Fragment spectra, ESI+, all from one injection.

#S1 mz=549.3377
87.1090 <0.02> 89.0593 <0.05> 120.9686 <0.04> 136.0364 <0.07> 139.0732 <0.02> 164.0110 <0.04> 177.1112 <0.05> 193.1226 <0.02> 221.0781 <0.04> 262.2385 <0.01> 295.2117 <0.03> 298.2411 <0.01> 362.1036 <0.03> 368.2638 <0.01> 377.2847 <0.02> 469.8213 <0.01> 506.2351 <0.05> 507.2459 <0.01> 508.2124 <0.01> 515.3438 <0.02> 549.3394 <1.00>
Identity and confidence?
Not annotated. Retention time: 15.2 min.

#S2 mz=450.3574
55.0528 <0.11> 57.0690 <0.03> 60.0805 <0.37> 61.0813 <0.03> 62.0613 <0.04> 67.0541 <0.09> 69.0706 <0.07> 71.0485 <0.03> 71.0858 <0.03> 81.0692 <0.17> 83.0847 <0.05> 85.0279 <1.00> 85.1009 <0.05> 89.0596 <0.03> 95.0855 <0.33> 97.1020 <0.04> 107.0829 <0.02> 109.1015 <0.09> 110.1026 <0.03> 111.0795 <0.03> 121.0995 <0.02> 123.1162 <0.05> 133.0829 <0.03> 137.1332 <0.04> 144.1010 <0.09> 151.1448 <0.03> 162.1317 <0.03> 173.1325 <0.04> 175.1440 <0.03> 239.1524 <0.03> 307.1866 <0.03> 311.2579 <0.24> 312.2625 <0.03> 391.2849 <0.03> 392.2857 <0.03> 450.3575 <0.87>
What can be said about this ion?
acylcarnitine; CAR 20:3; C27H47NO4; [M+H]+. Retention time: 15.2 min.
Assigned peaks: 60.0805: C3H10N+; 67.0541: C5H7+; 69.0706: C5H9+; 81.0692: C6H9+; 83.0847: C6H11+; 85.0279: C4H5O2+; 85.1009: C6H13+; 95.0855: C7H11+; 109.1015: C8H13+; 123.1162: C9H15+; 144.1010: C7H14NO2+; 311.2579: C19H35O3+; 450.3575: precursor

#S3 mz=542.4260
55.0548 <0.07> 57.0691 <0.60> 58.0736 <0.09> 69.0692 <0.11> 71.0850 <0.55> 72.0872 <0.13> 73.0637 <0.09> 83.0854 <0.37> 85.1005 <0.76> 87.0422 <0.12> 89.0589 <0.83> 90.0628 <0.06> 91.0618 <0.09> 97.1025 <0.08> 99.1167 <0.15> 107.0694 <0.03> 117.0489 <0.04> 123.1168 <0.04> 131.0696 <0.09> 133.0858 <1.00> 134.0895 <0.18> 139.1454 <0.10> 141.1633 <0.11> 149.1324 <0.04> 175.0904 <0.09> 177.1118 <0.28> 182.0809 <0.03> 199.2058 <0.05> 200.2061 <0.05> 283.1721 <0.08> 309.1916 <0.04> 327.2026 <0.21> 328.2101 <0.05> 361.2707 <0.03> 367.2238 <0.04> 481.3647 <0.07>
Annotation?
Likely formula C27H56O9 ([M+NH4]+, ion C27H60NO9+). Class: Organooxygen compounds. Retention time: 15.2 min.
Chance of each structure for C27H56O9 [M+NH4]+: CCCCCCCCCCOCC(C)OCCOCCOCCOCCOCCOCCOCCO 30%; CCCCCCCCCCCOCCOCCOCCOCCOCCOCCOCCOCCO 18%; CCCCCCCCCCCCOCOCCOCCOCCOCCOCCOCCOCCO 4%; not listed 48%
Assigned peaks: 55.0548: C4H7+; 57.0691: C4H9+; 69.0692: C5H9+; 71.0850: C5H11+; 83.0854: C6H11+; 85.1005: C6H13+; 89.0589: C4H9O2+; 99.1167: C7H15+; 131.0696: C6H11O3+; 133.0858: C6H13O3+; 141.1633: C10H21+; 149.1324: C11H17+; 177.1118: C8H17O4+; 199.2058: C13H27O+

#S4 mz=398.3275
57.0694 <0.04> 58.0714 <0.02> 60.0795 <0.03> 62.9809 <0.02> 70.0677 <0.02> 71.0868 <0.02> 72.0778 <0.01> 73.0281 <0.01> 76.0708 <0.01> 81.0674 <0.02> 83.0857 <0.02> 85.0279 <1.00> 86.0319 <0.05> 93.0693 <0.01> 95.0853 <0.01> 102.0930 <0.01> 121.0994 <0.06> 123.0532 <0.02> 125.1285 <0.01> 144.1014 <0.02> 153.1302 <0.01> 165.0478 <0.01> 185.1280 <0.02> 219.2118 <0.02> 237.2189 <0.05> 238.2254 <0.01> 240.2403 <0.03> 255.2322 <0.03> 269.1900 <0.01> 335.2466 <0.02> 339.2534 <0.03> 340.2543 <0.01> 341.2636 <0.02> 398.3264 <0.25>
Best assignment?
CAR 16:1, C23H43NO4, [M+H]+; acylcarnitine by its class-specific fragments. Retention time: 15.3 min.
Assigned peaks: 85.0279: C4H5O2+; 398.3264: precursor

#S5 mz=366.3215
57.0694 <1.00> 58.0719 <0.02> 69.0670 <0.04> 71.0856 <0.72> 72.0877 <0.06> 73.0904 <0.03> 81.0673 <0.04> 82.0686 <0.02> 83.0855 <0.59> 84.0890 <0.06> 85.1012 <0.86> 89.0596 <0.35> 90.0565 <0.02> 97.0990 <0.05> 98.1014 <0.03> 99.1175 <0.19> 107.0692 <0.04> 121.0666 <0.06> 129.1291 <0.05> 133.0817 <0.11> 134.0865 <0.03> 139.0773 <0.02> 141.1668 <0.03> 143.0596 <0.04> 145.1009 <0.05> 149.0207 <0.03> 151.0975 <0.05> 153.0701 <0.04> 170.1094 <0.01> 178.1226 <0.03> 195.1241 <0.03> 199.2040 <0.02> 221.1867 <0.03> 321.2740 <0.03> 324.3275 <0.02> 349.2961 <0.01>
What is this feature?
Likely formula C19H40O5 ([M+NH4]+, ion C19H44NO5+). Class: Organooxygen compounds. Retention time: 15.3 min.
Chance of each structure for C19H40O5 [M+NH4]+: 2-[2-[2-(2-undecoxyethoxy)ethoxy]ethoxy]ethanol, CCCCCCCCCCCOCCOCCOCCOCCO 11%; CCCCCCCCCCOCC(C)OCCOCCOCCO (in silico) 6%; 2-[2-[2-[2-(3-methyldecoxy)ethoxy]ethoxy]ethoxy]ethanol, CCCCCCCC(C)CCOCCOCCOCCOCCO 5%; 2-[2-[2-[2-(4-methyldecoxy)ethoxy]ethoxy]ethoxy]ethanol, CCCCCCC(C)CCCOCCOCCOCCOCCO 4%; not listed 74%
Assigned peaks: 57.0694: C4H9+; 71.0856: C5H11+; 83.0855: C6H11+; 85.1012: C6H13+; 99.1175: C7H15+; 145.1009: C11H13+

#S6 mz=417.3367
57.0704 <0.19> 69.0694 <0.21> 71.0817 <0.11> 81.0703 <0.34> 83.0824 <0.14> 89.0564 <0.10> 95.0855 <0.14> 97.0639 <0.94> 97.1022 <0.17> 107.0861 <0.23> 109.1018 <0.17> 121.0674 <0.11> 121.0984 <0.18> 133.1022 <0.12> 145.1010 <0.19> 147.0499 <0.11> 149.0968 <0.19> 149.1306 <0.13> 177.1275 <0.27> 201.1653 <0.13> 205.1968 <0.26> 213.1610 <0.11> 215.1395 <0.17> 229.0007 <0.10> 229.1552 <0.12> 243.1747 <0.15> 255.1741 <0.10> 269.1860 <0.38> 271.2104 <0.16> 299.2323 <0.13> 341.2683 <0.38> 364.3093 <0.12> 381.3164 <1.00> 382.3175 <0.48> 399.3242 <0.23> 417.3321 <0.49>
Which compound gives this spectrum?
The ion is C27H45O3+. Retention time: 15.3 min.
Chance of each structure for C27H44O3 [M+H]+: Calcitriol, C=C1C(=CC=C2CCCC3(C)C2CCC3C(C)CCCC(C)(C)O)CC(O)CC1O 27%; Secalciferol, C=C1CCC(O)CC1=CC=C1CCCC2(C)C1CCC2C(C)CCC(O)C(C)(C)O 13%; 7alpha,24-dihydroxycholest-4-en-3-one, CC(C)C(O)CCC(C)C1CCC2C3C(O)CC4=CC(=O)CCC4(C)C3CCC12C 12%; Tacalcitol, C=C1C(=CC=C2CCCC3(C)C2CCC3C(C)CCC(O)C(C)C)CC(O)CC1O 7%; 7alpha,26-dihydroxycholest-4-en-3-one, CC(CO)CCCC(C)C1CCC2C3C(O)CC4=CC(=O)CCC4(C)C3CCC12C 6%; not listed 35%
Assigned peaks: 57.0704: C4H9+; 69.0694: C5H9+; 81.0703: C6H9+; 95.0855: C7H11+; 97.0639: C6H9O+; 107.0861: C8H11+; 109.1018: C8H13+; 145.1010: C11H13+; 149.0968: C10H13O+; 177.1275: C12H17O+; 243.1747: C17H23O+; 381.3164: C27H41O+ (loss of 2 H2O); 399.3242: C27H43O2+ (loss of H2O); 417.3321: precursor

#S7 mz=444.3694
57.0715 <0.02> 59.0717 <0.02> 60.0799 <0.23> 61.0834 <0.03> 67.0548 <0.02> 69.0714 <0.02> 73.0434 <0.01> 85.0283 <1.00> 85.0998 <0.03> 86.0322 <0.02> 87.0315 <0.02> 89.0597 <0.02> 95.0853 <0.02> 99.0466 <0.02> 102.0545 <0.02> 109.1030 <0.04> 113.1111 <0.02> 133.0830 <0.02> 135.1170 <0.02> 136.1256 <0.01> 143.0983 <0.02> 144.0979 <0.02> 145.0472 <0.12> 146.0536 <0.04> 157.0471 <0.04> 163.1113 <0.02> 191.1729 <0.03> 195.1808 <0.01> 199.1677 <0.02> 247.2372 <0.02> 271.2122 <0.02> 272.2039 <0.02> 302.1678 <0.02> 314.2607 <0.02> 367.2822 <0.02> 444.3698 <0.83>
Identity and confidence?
CAR 18:0;O, C25H49NO5, [M+H]+; acylcarnitine by its class-specific fragments. Retention time: 15.4 min.
Assigned peaks: 60.0799: C3H10N+; 85.0283: C4H5O2+; 444.3698: precursor

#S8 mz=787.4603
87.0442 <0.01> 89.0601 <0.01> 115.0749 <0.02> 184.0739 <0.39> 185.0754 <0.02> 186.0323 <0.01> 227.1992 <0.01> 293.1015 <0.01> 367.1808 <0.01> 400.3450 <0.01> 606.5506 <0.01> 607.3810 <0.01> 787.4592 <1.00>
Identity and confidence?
Not annotated. Retention time: 15.5 min.

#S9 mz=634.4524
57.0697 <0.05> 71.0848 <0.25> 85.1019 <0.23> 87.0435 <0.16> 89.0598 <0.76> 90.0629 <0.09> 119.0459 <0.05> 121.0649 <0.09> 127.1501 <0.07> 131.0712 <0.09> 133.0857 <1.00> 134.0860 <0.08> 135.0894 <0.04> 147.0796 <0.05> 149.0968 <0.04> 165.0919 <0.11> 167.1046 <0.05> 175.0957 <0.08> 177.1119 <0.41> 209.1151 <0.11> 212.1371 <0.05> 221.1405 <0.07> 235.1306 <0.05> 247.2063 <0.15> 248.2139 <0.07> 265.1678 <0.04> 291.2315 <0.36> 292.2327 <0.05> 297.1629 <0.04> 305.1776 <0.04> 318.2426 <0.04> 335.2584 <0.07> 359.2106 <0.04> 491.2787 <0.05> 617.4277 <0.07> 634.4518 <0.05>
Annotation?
Tentative: Nonoxynol-9 (C33H60O10, [M+NH4]+), CCCCCCCCCc1ccc(OCCOCCOCCOCCOCCOCCOCCOCCOCCO)cc1, or a close isomer. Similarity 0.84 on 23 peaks. Retention time: 15.5 min.
Assigned peaks: 57.0697: C4H9+; 71.0848: C5H11+; 85.1019: C6H13+; 87.0435: C4H7O2+; 89.0598: C4H9O2+; 121.0649: C8H9O+; 133.0857: C6H13O3+; 147.0796: C10H11O+; 149.0968: C10H13O+; 175.0957: C8H15O4+; 177.1119: C8H17O4+; 247.2063: C17H27O+; 291.2315: C19H31O2+; 335.2584: C21H35O3+; 617.4277: C33H61O10+ (loss of NH3); 634.4518: precursor

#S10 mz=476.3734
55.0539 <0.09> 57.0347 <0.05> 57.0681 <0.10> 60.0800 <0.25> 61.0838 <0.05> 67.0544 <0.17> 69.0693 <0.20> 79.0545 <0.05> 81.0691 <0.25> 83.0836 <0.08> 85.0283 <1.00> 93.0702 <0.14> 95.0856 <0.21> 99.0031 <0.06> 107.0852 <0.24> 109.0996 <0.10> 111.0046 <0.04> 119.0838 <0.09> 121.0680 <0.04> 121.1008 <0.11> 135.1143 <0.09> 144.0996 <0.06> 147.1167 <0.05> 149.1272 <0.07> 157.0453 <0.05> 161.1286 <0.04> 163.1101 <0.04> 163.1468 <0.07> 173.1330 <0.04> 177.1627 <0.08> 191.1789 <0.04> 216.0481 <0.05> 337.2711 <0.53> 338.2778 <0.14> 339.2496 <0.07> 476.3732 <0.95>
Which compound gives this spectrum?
The ion is C29H50NO4+. Retention time: 15.5 min.
Assigned peaks: 55.0539: C4H7+; 60.0800: C3H10N+; 67.0544: C5H7+; 69.0693: C5H9+; 79.0545: C6H7+; 81.0691: C6H9+; 85.0283: C4H5O2+; 93.0702: C7H9+; 95.0856: C7H11+; 107.0852: C8H11+; 121.1008: C9H13+; 147.1167: C11H15+; 177.1627: C13H21+; 191.1789: C14H23+; 476.3732: precursor

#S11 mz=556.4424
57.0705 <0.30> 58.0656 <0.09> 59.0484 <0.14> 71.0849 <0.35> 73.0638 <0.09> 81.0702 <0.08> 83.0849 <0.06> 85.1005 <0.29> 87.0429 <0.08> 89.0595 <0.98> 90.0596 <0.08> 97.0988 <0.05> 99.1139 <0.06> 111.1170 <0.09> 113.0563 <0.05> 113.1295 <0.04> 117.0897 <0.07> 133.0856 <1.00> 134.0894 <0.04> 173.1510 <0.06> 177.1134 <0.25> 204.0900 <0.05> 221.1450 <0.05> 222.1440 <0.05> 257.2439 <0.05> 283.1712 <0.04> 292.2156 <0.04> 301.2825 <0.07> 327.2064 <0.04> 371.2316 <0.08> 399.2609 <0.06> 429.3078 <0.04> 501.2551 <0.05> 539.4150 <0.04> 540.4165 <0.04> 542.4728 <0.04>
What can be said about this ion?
The ion is C28H62NO9+. Retention time: 15.6 min.
Assigned peaks: 57.0705: C4H9+; 59.0484: C3H7O+; 71.0849: C5H11+; 73.0638: C4H9O+; 81.0702: C6H9+; 83.0849: C6H11+; 85.1005: C6H13+; 89.0595: C4H9O2+; 111.1170: C8H15+; 133.0856: C6H13O3+

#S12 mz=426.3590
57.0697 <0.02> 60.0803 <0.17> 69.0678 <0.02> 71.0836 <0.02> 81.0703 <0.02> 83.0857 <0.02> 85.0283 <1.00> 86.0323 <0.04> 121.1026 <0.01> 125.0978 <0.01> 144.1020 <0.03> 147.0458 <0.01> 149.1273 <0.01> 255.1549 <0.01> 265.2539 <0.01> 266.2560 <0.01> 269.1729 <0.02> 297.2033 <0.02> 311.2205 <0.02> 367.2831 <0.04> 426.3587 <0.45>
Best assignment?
The ion is C25H48NO4+. Class: Fatty Acyls. Retention time: 15.6 min.
Assigned peaks: 60.0803: C3H10N+; 85.0283: C4H5O2+; 367.2831: C22H39O4+ (loss of C3H9N); 426.3587: precursor

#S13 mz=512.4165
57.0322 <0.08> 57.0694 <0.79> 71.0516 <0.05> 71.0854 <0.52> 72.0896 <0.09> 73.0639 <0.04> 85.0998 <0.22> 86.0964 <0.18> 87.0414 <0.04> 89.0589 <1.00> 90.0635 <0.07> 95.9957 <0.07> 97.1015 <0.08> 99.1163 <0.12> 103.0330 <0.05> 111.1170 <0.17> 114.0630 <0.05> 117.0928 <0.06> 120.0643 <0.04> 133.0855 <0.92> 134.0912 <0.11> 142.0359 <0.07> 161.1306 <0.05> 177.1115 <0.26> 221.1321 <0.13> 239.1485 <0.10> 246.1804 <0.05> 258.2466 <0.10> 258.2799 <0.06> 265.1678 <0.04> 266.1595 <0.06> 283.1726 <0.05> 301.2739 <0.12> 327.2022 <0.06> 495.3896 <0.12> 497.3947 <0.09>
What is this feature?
Likely formula C26H54O8 ([M+NH4]+, ion C26H58NO8+). Retention time: 15.6 min.
Chance of each structure for C26H54O8 [M+NH4]+: Dodecylheptaglycol, CCCCCCCCCCCCOCCOCCOCCOCCOCCOCCOCCO 51%; not listed 49%
Assigned peaks: 57.0694: C4H9+; 71.0854: C5H11+; 73.0639: C4H9O+; 89.0589: C4H9O2+; 97.1015: C7H13+; 99.1163: C7H15+; 111.1170: C8H15+; 133.0855: C6H13O3+; 177.1115: C8H17O4+; 239.1485: C10H23O6+; 258.2799: C16H36NO+; 266.1595: C11H24NO6+; 327.2022: C14H31O8+; 495.3896: C26H55O8+ (loss of NH3)

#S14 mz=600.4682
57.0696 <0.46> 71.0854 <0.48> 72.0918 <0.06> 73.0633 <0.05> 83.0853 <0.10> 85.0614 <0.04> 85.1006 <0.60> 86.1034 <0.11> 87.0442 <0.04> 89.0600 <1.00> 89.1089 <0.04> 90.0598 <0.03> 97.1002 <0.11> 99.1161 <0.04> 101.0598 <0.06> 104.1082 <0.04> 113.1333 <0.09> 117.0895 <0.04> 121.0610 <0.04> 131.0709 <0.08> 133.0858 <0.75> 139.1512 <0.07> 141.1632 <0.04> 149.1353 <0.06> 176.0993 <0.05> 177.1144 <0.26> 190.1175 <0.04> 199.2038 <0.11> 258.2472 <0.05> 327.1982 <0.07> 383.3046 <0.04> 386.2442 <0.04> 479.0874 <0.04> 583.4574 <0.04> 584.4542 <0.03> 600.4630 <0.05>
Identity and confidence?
The ion is C30H66NO10+. Retention time: 15.6 min.
Assigned peaks: 57.0696: C4H9+; 71.0854: C5H11+; 83.0853: C6H11+; 85.1006: C6H13+; 89.0600: C4H9O2+; 97.1002: C7H13+; 99.1161: C7H15+; 101.0598: C5H9O2+; 113.1333: C8H17+; 131.0709: C6H11O3+; 133.0858: C6H13O3+; 141.1632: C10H21+; 177.1144: C11H15NO+•; 600.4630: precursor

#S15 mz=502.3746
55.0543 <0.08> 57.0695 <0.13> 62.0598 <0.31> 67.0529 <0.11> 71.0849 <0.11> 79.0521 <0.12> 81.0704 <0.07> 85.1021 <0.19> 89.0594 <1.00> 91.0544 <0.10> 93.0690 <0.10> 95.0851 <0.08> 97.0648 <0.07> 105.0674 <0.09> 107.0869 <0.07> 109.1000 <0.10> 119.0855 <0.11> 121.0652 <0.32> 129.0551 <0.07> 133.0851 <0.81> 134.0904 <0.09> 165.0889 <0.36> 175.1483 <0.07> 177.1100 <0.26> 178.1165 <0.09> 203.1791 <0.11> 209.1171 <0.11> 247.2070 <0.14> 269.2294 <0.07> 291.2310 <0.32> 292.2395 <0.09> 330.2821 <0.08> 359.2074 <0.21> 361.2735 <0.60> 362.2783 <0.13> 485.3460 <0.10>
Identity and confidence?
The ion is C27H52NO7+. Retention time: 15.6 min.
Assigned peaks: 55.0543: C4H7+; 57.0695: C4H9+; 71.0849: C5H11+; 81.0704: C6H9+; 91.0544: C7H7+; 93.0690: C7H9+; 95.0851: C7H11+; 97.0648: C6H9O+; 119.0855: C9H11+; 121.0652: C8H9O+; 129.0551: C6H9O3+; 175.1483: C13H19+; 203.1791: C15H23+; 209.1171: C12H17O3+; 359.2074: C18H31O7+; 485.3460: C27H49O7+ (loss of NH3)

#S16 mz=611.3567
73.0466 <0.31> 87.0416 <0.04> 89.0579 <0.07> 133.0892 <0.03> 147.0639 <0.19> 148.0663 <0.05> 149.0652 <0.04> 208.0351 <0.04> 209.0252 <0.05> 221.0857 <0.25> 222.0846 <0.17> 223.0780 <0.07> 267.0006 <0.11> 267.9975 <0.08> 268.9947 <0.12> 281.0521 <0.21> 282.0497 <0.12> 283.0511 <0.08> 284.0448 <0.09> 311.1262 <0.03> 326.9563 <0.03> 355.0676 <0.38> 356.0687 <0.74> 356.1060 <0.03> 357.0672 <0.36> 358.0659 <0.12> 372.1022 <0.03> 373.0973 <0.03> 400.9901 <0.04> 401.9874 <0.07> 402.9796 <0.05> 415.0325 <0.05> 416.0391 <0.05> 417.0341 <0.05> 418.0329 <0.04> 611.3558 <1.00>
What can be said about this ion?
No confident match or formula. Retention time: 15.6 min.

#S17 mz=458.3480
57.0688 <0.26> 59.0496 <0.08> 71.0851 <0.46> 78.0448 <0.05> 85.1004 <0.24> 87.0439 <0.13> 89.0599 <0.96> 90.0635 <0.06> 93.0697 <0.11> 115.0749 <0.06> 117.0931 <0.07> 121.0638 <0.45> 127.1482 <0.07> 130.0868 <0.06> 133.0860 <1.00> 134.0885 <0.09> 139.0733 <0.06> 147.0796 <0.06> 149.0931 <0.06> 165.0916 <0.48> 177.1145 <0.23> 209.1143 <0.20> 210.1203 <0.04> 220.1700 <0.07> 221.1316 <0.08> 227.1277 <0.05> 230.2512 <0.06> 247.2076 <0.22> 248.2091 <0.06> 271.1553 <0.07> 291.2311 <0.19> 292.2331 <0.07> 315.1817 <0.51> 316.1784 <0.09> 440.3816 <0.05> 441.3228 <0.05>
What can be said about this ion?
The ion is C25H48NO6+. Retention time: 15.6 min.
Assigned peaks: 59.0496: C3H7O+; 71.0851: C5H11+; 85.1004: C6H13+; 87.0439: C4H7O2+; 93.0697: C7H9+; 115.0749: C6H11O2+; 121.0638: C8H9O+; 127.1482: C9H19+; 147.0796: C10H11O+; 165.0916: C10H13O2+; 220.1700: C14H22NO+; 221.1316: C17H17+; 227.1277: C12H19O4+

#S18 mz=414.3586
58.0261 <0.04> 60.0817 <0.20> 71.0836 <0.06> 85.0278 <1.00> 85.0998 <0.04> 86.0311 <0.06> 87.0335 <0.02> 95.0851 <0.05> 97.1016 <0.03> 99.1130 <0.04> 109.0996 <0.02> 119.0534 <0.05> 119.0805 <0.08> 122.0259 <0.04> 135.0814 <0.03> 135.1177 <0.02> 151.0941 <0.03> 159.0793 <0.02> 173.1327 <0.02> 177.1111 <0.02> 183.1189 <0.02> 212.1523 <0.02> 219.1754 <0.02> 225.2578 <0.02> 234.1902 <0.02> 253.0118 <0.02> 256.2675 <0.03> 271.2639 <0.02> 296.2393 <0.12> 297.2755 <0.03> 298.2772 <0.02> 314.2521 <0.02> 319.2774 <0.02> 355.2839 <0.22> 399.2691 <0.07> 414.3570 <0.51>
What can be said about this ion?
Lipid: CAR 17:0 (C24H47NO4, [M+H]+). Retention time: 15.8 min.
Assigned peaks: 85.0278: C4H5O2+; 95.0851: C7H11+; 355.2839: C21H39O4+ (loss of C3H9N); 414.3570: precursor

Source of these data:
MS platform: 6545 Q-TOF LC/MS
Run type: pooled QC
Study: Metabolomics Workbench ST001610 - GNPS Control (DMSO 0.1%; v/v) and 10 uM DRB18 treated A549 lung cancer cells in vitro for 48 hours
Tags: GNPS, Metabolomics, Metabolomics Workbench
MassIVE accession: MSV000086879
